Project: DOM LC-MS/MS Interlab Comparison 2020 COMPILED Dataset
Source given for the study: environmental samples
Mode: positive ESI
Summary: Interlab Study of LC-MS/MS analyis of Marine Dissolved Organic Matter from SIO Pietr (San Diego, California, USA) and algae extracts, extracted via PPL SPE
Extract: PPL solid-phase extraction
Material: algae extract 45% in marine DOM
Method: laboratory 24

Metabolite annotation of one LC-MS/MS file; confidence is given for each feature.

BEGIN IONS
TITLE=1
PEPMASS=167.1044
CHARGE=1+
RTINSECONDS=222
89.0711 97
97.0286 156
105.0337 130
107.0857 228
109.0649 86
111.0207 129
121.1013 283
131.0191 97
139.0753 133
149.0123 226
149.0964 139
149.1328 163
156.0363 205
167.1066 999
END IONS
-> The ion is C10H15O2+. Estimated probability 0.92.
Fragment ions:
  m/z 167.1066 C10H15O2+ (precursor)
  m/z 149.0964 C10H13O+
  m/z 139.0753 C8H11O2+
  m/z 121.1013 C9H13+
  m/z 109.0649 C7H9O+
  m/z 107.0857 C8H11+
  m/z 105.0337 C7H5O+
  m/z 97.0286 C5H5O2+

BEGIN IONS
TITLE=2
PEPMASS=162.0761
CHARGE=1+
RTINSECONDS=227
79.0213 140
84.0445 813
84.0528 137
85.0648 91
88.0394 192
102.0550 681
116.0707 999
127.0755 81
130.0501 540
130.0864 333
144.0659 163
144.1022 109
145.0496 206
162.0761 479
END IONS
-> C6H12NO4+; most likely C6H11NO4 as [M+H]+. No structure assigned. Estimated probability 0.97.
Fragment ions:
  m/z 162.0761 C6H12NO4+ (precursor)
  m/z 145.0496 C6H9O4+
  m/z 144.0659 C6H10NO3+
  m/z 130.0501 C5H8NO3+
  m/z 116.0707 C5H10NO2+
  m/z 102.0550 C4H8NO2+
  m/z 88.0394 C3H6NO2+
  m/z 85.0648 C5H9O+
  m/z 84.0445 C4H6NO+

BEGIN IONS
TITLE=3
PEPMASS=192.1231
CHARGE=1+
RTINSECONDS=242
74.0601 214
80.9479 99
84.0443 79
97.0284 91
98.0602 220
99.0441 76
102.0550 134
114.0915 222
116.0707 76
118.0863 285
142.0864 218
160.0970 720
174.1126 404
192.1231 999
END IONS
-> C8H18NO4+; most likely C8H17NO4 as [M+H]+. No structure assigned. Estimated probability 0.93.
Fragment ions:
  m/z 192.1231 C8H18NO4+ (precursor)
  m/z 174.1126 C8H16NO3+
  m/z 160.0970 C7H14NO3+
  m/z 142.0864 C7H12NO2+
  m/z 118.0863 C5H12NO2+
  m/z 116.0707 C5H10NO2+
  m/z 114.0915 C6H12NO+
  m/z 102.0550 C4H8NO2+
  m/z 99.0441 C5H7O2+
  m/z 98.0602 C5H8NO+
  m/z 97.0284 C5H5O2+
  m/z 84.0443 C4H6NO+
  m/z 74.0601 C3H8NO+

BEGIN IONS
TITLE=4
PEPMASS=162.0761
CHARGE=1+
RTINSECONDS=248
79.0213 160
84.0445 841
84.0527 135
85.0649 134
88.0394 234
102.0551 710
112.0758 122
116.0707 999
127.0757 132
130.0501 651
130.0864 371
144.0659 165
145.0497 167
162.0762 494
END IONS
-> C6H12NO4+; most likely C6H11NO4 as [M+H]+. No structure assigned. Estimated probability 0.97.
Fragment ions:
  m/z 162.0762 C6H12NO4+ (precursor)
  m/z 145.0497 C6H9O4+
  m/z 144.0659 C6H10NO3+
  m/z 130.0501 C5H8NO3+
  m/z 116.0707 C5H10NO2+
  m/z 102.0551 C4H8NO2+
  m/z 88.0394 C3H6NO2+
  m/z 85.0649 C5H9O+
  m/z 84.0445 C4H6NO+

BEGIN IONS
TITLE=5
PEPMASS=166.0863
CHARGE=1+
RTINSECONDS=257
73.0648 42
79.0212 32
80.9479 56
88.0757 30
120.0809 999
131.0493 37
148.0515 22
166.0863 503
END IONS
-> [M+H]+, C9H11NO2, NC(Cc1ccccc1)C(=O)O, Phenylalanine [level 2] Regioisomers cannot be ruled out by MS2.
Fragment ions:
  m/z 166.0863 C9H12NO2+ (precursor)
  m/z 131.0493 C9H7O+
  m/z 120.0809 C8H10N+

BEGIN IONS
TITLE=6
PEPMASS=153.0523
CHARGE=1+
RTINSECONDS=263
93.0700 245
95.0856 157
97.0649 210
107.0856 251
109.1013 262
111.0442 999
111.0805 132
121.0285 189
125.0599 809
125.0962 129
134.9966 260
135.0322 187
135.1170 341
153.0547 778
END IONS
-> The ion is C8H9O3+. Estimated probability 0.92.
Fragment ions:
  m/z 153.0547 C8H9O3+ (precursor)
  m/z 125.0599 C7H9O2+
  m/z 121.0285 C7H5O2+
  m/z 111.0442 C6H7O2+
  m/z 97.0649 C6H9O+

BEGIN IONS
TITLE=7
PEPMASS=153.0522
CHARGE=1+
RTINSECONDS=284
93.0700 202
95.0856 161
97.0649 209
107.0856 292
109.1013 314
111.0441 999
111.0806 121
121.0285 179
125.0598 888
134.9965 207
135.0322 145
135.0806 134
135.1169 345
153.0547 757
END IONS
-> The ion is C8H9O3+. Estimated probability 0.92.
Fragment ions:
  m/z 153.0547 C8H9O3+ (precursor)
  m/z 125.0598 C7H9O2+
  m/z 121.0285 C7H5O2+
  m/z 111.0441 C6H7O2+
  m/z 97.0649 C6H9O+

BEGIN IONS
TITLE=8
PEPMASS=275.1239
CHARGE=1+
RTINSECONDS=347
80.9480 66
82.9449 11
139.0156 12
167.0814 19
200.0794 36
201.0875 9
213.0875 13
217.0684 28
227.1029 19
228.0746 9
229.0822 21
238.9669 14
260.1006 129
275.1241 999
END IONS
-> C11H19N2O6+; most likely C11H18N2O6 as [M+H]+. No structure assigned. Estimated probability 0.94.
Fragment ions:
  m/z 275.1241 C11H19N2O6+ (precursor)
  m/z 260.1006 C10H16N2O6+•
  m/z 229.0822 C9H13N2O5+
  m/z 227.1029 C10H15N2O4+
  m/z 213.0875 C9H13N2O4+
  m/z 201.0875 C8H13N2O4+
  m/z 200.0794 C8H12N2O4+•
  m/z 167.0814 C8H11N2O2+
Possible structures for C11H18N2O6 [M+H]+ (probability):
  Palythine-serine, COC1=C(NC(CO)C(=O)O)CC(O)(CO)CC1=N, p=30%
  COC1=C(NCO)CC(O)(CO)CC1=NCC(=O)O (in silico), p=3%
  other, p=67%

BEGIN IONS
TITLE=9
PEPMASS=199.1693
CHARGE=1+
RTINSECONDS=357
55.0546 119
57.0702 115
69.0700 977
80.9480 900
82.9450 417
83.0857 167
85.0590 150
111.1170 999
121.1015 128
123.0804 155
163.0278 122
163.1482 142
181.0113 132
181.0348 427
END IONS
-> The ion is C12H23O2+. Estimated probability 1.00.
Fragment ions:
  m/z 163.1482 C12H19+
  m/z 121.1015 C9H13+
  m/z 111.1170 C8H15+
  m/z 83.0857 C6H11+
  m/z 69.0700 C5H9+
  m/z 57.0702 C4H9+
  m/z 55.0546 C4H7+

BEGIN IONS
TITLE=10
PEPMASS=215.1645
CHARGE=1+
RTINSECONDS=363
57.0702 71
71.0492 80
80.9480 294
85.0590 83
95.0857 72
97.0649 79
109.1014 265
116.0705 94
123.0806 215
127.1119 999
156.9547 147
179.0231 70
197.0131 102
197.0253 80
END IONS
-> C12H23O3+; most likely C12H22O3 as [M+H]+. No structure assigned. Estimated probability 0.90.
Fragment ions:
  m/z 127.1119 C8H15O+
  m/z 109.1014 C8H13+
  m/z 97.0649 C6H9O+
  m/z 95.0857 C7H11+
  m/z 71.0492 C4H7O+
  m/z 57.0702 C4H9+

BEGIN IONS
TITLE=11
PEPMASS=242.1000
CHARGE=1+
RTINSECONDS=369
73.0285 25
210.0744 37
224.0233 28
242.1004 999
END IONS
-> C9H17NNaO5+; most likely C9H17NO5 as [M+Na]+. No structure assigned. This ion alone may not settle the call. Estimated probability 0.92.
Fragment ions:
  m/z 242.1004 C9H17NNaO5+ (precursor)
  m/z 210.0744 C8H13NNaO4+
  m/z 73.0285 C3H5O2+

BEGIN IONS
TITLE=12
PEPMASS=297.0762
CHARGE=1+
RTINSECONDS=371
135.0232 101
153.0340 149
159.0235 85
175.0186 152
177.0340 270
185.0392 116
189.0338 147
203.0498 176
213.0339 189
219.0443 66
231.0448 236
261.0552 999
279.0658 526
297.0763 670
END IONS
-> Level 4: C17H13O5+.
Fragment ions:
  m/z 297.0763 C17H13O5+ (precursor)
  m/z 279.0658 C17H11O4+
  m/z 261.0552 C17H9O3+

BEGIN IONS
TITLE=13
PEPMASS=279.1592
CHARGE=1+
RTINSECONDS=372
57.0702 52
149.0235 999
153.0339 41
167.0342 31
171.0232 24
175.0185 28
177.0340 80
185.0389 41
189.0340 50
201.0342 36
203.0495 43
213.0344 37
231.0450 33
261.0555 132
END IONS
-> C16H23O4+; most likely C16H22O4 as [M+H]+. No structure assigned. Estimated probability 0.92.
Fragment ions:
  m/z 149.0235 C8H5O3+
  m/z 57.0702 C4H9+
Possible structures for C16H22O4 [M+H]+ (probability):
  Dibutyl phthalate, CCCCOC(=O)c1ccccc1C(=O)OCCCC, p=30%
  Diisobutyl phthalate, CC(C)COC(=O)c1ccccc1C(=O)OCC(C)C, p=8%
  Octyl hydrogen phthalate, CCCCCCCCOC(=O)c1ccccc1C(=O)O, p=7%
  Butyl isobutyl phthalate, CCCCOC(=O)c1ccccc1C(=O)OCC(C)C, p=4%
  other, p=51%

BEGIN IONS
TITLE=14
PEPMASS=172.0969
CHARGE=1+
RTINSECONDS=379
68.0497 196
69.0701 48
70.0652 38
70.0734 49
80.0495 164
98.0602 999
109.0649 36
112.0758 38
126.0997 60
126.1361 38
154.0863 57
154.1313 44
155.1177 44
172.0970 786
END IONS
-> The ion is C8H14NO3+. Estimated probability 1.00.
Fragment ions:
  m/z 172.0970 C8H14NO3+ (precursor)
  m/z 154.0863 C8H12NO2+
  m/z 98.0602 C5H8NO+
  m/z 80.0495 C5H6N+
  m/z 69.0701 C5H9+
  m/z 68.0497 C4H6N+

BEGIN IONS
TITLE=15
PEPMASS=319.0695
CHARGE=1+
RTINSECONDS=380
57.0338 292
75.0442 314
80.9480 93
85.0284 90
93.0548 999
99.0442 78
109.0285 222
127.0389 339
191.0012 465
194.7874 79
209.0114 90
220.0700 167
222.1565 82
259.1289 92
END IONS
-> C9H19O10S+; most likely C9H18O10S as [M+H]+. No structure assigned. Estimated probability 0.95.
Fragment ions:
  m/z 209.0114 C6H9O6S+
  m/z 191.0012 C6H7O5S+
  m/z 127.0389 C6H7O3+
  m/z 109.0285 C6H5O2+
  m/z 99.0442 C5H7O2+
  m/z 93.0548 C3H9O3+
  m/z 85.0284 C4H5O2+
  m/z 75.0442 C3H7O2+
  m/z 57.0338 C3H5O+
Possible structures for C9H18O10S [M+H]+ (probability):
  O=S(=O)(O)CC1OC(OCC(O)CO)C(O)C(O)C1O, p=48%
  O=S(=O)(O)CC1OC(OC(CO)CO)C(O)C(O)C1O, p=12%
  other, p=40%

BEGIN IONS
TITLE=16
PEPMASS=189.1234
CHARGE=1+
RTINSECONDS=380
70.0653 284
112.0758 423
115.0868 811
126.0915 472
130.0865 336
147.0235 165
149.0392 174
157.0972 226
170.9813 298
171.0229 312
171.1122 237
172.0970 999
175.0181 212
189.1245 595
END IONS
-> C8H17N2O3+; most likely C8H16N2O3 as [M+H]+. No structure assigned. Estimated probability 0.96.
Fragment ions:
  m/z 189.1245 C8H17N2O3+ (precursor)
  m/z 172.0970 C8H14NO3+
  m/z 171.1122 C8H15N2O2+
  m/z 157.0972 C7H13N2O2+
  m/z 130.0865 C6H12NO2+
  m/z 126.0915 C7H12NO+
  m/z 115.0868 C5H11N2O+
  m/z 112.0758 C6H10NO+
  m/z 70.0653 C4H8N+

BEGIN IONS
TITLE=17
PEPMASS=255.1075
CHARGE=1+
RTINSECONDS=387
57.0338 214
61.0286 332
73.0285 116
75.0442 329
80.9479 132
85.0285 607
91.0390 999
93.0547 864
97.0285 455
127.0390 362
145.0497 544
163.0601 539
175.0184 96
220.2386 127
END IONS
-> C9H19O8+; most likely C9H18O8 as [M+H]+. No structure assigned. Estimated probability 0.95.
Fragment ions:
  m/z 163.0601 C6H11O5+
  m/z 145.0497 C6H9O4+
  m/z 127.0390 C6H7O3+
  m/z 97.0285 C5H5O2+
  m/z 93.0547 C3H9O3+
  m/z 91.0390 C3H7O3+
  m/z 85.0285 C4H5O2+
  m/z 75.0442 C3H7O2+
  m/z 73.0285 C3H5O2+
  m/z 61.0286 C2H5O2+
  m/z 57.0338 C3H5O+
Possible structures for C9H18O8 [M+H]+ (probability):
  OCC(O)COC1OC(CO)C(O)C(O)C1O, p=52%
  2-(alpha-galactosyl)glycerol, OCC(CO)OC1OC(CO)C(O)C(O)C1O, p=23%
  OCC(O)COC1(O)COC(C(O)CO)C1O, p=3%
  other, p=22%

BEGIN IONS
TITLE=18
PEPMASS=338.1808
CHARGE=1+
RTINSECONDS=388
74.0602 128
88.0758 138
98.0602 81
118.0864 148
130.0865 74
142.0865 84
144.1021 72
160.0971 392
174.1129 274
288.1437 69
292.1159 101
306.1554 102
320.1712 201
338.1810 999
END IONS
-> The ion is C14H28NO8+. Estimated probability 0.98.
Fragment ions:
  m/z 338.1810 C14H28NO8+ (precursor)
  m/z 320.1712 C14H26NO7+
  m/z 306.1554 C13H24NO7+
  m/z 288.1437 C13H22NO6+
  m/z 174.1129 C8H16NO3+
  m/z 160.0971 C7H14NO3+
  m/z 144.1021 C7H14NO2+
  m/z 142.0865 C7H12NO2+
  m/z 130.0865 C6H12NO2+
  m/z 118.0864 C5H12NO2+
  m/z 98.0602 C5H8NO+
  m/z 88.0758 C4H10NO+
  m/z 74.0602 C3H8NO+

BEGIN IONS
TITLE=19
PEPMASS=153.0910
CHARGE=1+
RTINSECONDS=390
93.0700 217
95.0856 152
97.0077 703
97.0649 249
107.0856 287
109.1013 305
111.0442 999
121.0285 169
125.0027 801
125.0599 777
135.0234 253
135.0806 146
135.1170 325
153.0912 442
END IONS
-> The ion is C9H13O2+. Estimated probability 1.00.
Fragment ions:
  m/z 153.0912 C9H13O2+ (precursor)
  m/z 135.0806 C9H11O+
  m/z 125.0599 C7H9O2+
  m/z 111.0442 C6H7O2+
  m/z 109.1013 C8H13+
  m/z 107.0856 C8H11+
  m/z 97.0649 C6H9O+
  m/z 95.0856 C7H11+
  m/z 93.0700 C7H9+

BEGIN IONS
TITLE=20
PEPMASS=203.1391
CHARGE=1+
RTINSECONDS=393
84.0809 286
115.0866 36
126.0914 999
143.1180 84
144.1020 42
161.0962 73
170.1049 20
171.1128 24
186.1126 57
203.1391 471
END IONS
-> The ion is C9H19N2O3+. Estimated probability 1.00.
Fragment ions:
  m/z 203.1391 C9H19N2O3+ (precursor)
  m/z 186.1126 C9H16NO3+
  m/z 144.1020 C7H14NO2+
  m/z 143.1180 C7H15N2O+
  m/z 126.0914 C7H12NO+
  m/z 84.0809 C5H10N+

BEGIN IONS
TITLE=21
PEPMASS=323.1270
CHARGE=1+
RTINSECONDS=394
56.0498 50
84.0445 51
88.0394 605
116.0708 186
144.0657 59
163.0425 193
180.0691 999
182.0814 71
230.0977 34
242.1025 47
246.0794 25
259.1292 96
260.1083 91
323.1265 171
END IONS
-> C12H23N2O6S+; most likely C12H22N2O6S as [M+H]+. No structure assigned. Estimated probability 0.98.
Fragment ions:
  m/z 323.1265 C12H23N2O6S+ (precursor)
  m/z 259.1292 C11H19N2O5+
  m/z 242.1025 C11H16NO5+
  m/z 182.0814 C9H12NO3+
  m/z 180.0691 C6H14NO3S+
  m/z 163.0425 C6H11O3S+
  m/z 144.0657 C6H10NO3+
  m/z 116.0708 C5H10NO2+
  m/z 88.0394 C3H6NO2+
  m/z 84.0445 C4H6NO+
  m/z 56.0498 C3H6N+
Possible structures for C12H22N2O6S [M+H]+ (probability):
  COC(=O)C(N)CCC(=O)NC(CC[S+](C)[O-])C(=O)OC (in silico), p=12%
  other, p=88%

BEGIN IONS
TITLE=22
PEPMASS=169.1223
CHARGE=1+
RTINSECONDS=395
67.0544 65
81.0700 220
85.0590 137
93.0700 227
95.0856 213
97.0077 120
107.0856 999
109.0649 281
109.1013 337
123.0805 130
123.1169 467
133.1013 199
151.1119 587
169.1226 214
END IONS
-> C10H17O2+; most likely C10H16O2 as [M+H]+. No structure assigned. Estimated probability 0.95.
Fragment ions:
  m/z 169.1226 C10H17O2+ (precursor)
  m/z 151.1119 C10H15O+
  m/z 133.1013 C10H13+
  m/z 123.1169 C9H15+
  m/z 123.0805 C8H11O+
  m/z 109.1013 C8H13+
  m/z 109.0649 C7H9O+
  m/z 107.0856 C8H11+
  m/z 95.0856 C7H11+
  m/z 93.0700 C7H9+
  m/z 81.0700 C6H9+
  m/z 67.0544 C5H7+

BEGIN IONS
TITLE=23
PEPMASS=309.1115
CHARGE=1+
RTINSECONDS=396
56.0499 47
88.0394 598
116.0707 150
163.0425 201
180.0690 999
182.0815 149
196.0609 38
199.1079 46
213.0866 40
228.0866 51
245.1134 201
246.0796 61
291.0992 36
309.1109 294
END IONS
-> C11H21N2O6S+; most likely C11H20N2O6S as [M+H]+. No structure assigned. Class: Carboxylic acids and derivatives. Estimated probability 0.97.
Fragment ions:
  m/z 309.1109 C11H21N2O6S+ (precursor)
  m/z 246.0796 C10H16NO4S+
  m/z 245.1134 C10H17N2O5+
  m/z 228.0866 C10H14NO5+
  m/z 213.0866 C9H13N2O4+
  m/z 199.1079 C9H15N2O3+
  m/z 182.0815 C9H12NO3+
  m/z 180.0690 C6H14NO3S+
  m/z 163.0425 C6H11O3S+
  m/z 116.0707 C5H10NO2+
  m/z 88.0394 C3H6NO2+
  m/z 56.0499 C3H6N+

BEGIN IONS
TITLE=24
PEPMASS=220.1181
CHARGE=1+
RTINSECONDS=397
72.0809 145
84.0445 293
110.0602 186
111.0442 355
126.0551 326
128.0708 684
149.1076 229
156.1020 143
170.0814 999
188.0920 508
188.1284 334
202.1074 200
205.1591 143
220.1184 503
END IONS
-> C9H18NO5+; most likely C9H17NO5 as [M+H]+. No structure assigned. Estimated probability 0.96.
Fragment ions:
  m/z 220.1184 C9H18NO5+ (precursor)
  m/z 202.1074 C9H16NO4+
  m/z 188.0920 C8H14NO4+
  m/z 170.0814 C8H12NO3+
  m/z 156.1020 C8H14NO2+
  m/z 128.0708 C6H10NO2+
  m/z 126.0551 C6H8NO2+
  m/z 111.0442 C6H7O2+
  m/z 110.0602 C6H8NO+
  m/z 84.0445 C4H6NO+
  m/z 72.0809 C4H10N+

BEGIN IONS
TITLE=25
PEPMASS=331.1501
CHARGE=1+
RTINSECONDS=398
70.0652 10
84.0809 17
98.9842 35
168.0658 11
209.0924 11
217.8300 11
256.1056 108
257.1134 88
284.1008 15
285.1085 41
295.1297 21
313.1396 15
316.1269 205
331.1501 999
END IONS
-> C14H23N2O7+; most likely C14H22N2O7 as [M+H]+. No structure assigned. Class: Carboxylic acids and derivatives. Estimated probability 0.95.
Fragment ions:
  m/z 331.1501 C14H23N2O7+ (precursor)
  m/z 316.1269 C13H20N2O7+•
  m/z 313.1396 C14H21N2O6+
  m/z 295.1297 C14H19N2O5+
  m/z 285.1085 C12H17N2O6+
  m/z 257.1134 C11H17N2O5+
  m/z 256.1056 C11H16N2O5+•
  m/z 209.0924 C10H13N2O3+
  m/z 168.0658 C8H10NO3+
  m/z 84.0809 C5H10N+
  m/z 70.0652 C4H8N+

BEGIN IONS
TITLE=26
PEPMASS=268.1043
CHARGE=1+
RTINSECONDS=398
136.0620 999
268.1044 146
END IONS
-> The ion is C10H14N5O4+. Estimated probability 0.92.
Fragment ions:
  m/z 268.1044 C10H14N5O4+ (precursor)
  m/z 136.0620 C5H6N5+
Possible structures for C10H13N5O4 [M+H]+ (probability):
  2-(hydroxymethyl)-5-(2-imino-1H-purin-9-yl)oxolane-3,4-diol, N=c1nc2c(c[nH]1)ncn2C1OC(CO)C(O)C1O, p=18%
  Adenosine, Nc1ncnc2c1ncn2C1OC(CO)C(O)C1O, p=9%
  2-(6-aminopurin-9-yl)-5-methoxyoxolane-3,4-diol, COC1OC(n2cnc3c(N)ncnc32)C(O)C1O, p=7%
  other, p=66%

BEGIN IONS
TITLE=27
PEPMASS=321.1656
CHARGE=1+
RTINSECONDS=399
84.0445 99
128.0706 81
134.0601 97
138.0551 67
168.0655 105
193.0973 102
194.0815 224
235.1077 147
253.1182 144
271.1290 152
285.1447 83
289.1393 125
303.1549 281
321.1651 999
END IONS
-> C13H25N2O7+; most likely C13H24N2O7 as [M+H]+. No structure assigned. Estimated probability 0.85.
Fragment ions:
  m/z 321.1651 C13H25N2O7+ (precursor)
  m/z 303.1549 C13H23N2O6+
  m/z 289.1393 C12H21N2O6+
  m/z 285.1447 C13H21N2O5+
  m/z 271.1290 C12H19N2O5+
  m/z 253.1182 C12H17N2O4+
  m/z 235.1077 C12H15N2O3+
  m/z 194.0815 C10H12NO3+
  m/z 193.0973 C10H13N2O2+
  m/z 168.0655 C8H10NO3+
  m/z 138.0551 C7H8NO2+
  m/z 134.0601 C8H8NO+
  m/z 128.0706 C6H10NO2+
  m/z 84.0445 C4H6NO+

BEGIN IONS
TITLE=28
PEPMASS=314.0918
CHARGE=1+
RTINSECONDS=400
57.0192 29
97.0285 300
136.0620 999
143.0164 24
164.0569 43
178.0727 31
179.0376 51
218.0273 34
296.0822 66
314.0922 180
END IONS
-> Level 2: 5'-Deoxy-5'-(methylsulfinyl)adenosine | C11H15N5O4S | [M+H]+ | CS(=O)CC1OC(n2cnc3c(N)ncnc32)C(O)C1O Isomers are not excluded.
Fragment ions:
  m/z 314.0922 C11H16N5O4S+ (precursor)
  m/z 178.0727 C7H8N5O+
  m/z 164.0569 C6H6N5O+
  m/z 143.0164 C6H7O2S+
  m/z 136.0620 C5H6N5+ protonated adenine
  m/z 97.0285 C5H5O2+

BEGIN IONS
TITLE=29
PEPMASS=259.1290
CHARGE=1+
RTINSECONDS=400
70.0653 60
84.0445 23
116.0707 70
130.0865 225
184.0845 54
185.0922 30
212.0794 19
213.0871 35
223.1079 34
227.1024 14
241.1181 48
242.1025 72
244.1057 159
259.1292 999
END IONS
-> The ion is C11H19N2O5+. Estimated probability 1.00.
Fragment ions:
  m/z 259.1292 C11H19N2O5+ (precursor)
  m/z 244.1057 C10H16N2O5+•
  m/z 242.1025 C11H16NO5+
  m/z 241.1181 C11H17N2O4+
  m/z 227.1024 C10H15N2O4+
  m/z 223.1079 C11H15N2O3+
  m/z 213.0871 C9H13N2O4+
  m/z 185.0922 C8H13N2O3+
  m/z 184.0845 C8H12N2O3+•
  m/z 130.0865 C6H12NO2+
  m/z 116.0707 C5H10NO2+
  m/z 84.0445 C4H6NO+
  m/z 70.0653 C4H8N+

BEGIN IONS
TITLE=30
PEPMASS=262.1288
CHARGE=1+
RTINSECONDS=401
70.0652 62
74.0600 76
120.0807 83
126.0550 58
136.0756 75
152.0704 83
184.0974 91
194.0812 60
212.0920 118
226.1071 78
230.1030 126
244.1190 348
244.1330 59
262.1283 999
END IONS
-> The ion is C11H20NO6+. Estimated probability 0.99.
Fragment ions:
  m/z 262.1283 C11H20NO6+ (precursor)
  m/z 244.1190 C11H18NO5+
  m/z 230.1030 C10H16NO5+
  m/z 226.1071 C11H16NO4+
  m/z 212.0920 C10H14NO4+
  m/z 194.0812 C10H12NO3+
  m/z 184.0974 C9H14NO3+
  m/z 152.0704 C8H10NO2+
  m/z 136.0756 C8H10NO+
  m/z 126.0550 C6H8NO2+
  m/z 120.0807 C8H10N+
  m/z 74.0600 C3H8NO+
  m/z 70.0652 C4H8N+

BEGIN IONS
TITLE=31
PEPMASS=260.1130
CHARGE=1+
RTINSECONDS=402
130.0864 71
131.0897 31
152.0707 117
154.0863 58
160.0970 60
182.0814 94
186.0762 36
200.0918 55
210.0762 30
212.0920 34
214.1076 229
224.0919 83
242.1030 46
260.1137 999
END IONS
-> C11H18NO6+; most likely C11H17NO6 as [M+H]+. No structure assigned. Estimated probability 0.93.
Fragment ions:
  m/z 260.1137 C11H18NO6+ (precursor)
  m/z 242.1030 C11H16NO5+
  m/z 224.0919 C11H14NO4+
  m/z 214.1076 C10H16NO4+
  m/z 212.0920 C10H14NO4+
  m/z 210.0762 C10H12NO4+
  m/z 200.0918 C9H14NO4+
  m/z 186.0762 C8H12NO4+
  m/z 182.0814 C9H12NO3+
  m/z 160.0970 C7H14NO3+
  m/z 154.0863 C8H12NO2+
  m/z 152.0707 C8H10NO2+
  m/z 130.0864 C6H12NO2+

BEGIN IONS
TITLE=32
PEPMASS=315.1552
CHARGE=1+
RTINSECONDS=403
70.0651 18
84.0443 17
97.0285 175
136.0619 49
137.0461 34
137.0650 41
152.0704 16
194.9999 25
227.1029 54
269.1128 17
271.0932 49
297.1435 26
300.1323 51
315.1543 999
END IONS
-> C14H23N2O6+; most likely C14H22N2O6 as [M+H]+. No structure assigned. Estimated probability 0.83.
Fragment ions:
  m/z 315.1543 C14H23N2O6+ (precursor)
  m/z 300.1323 C13H20N2O6+•
  m/z 271.0932 C11H15N2O6+
  m/z 269.1128 C12H17N2O5+
  m/z 227.1029 C10H15N2O4+
  m/z 152.0704 C8H10NO2+
  m/z 97.0285 C5H5O2+
  m/z 84.0443 C4H6NO+
  m/z 70.0651 C4H8N+
Possible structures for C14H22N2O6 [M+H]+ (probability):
  COC1=C(NCCCC(=O)O)CC(CO)CC1=NCC(=O)O, p=10%
  COC1=C(NC=CCO)CC(O)(CO)CC1=NC=C(O)CO (in silico), p=5%
  other, p=85%

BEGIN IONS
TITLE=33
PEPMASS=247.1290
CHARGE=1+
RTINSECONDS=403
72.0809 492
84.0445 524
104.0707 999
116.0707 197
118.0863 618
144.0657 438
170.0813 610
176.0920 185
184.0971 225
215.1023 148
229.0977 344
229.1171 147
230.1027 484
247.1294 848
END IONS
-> C10H19N2O5+; most likely C10H18N2O5 as [M+H]+. No structure assigned. Estimated probability 0.86.
Fragment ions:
  m/z 247.1294 C10H19N2O5+ (precursor)
  m/z 230.1027 C10H16NO5+
  m/z 215.1023 C9H15N2O4+
  m/z 184.0971 C9H14NO3+
  m/z 176.0920 C7H14NO4+
  m/z 170.0813 C8H12NO3+
  m/z 144.0657 C6H10NO3+
  m/z 118.0863 C5H12NO2+
  m/z 116.0707 C5H10NO2+
  m/z 104.0707 C4H10NO2+
  m/z 84.0445 C4H6NO+
  m/z 72.0809 C4H10N+
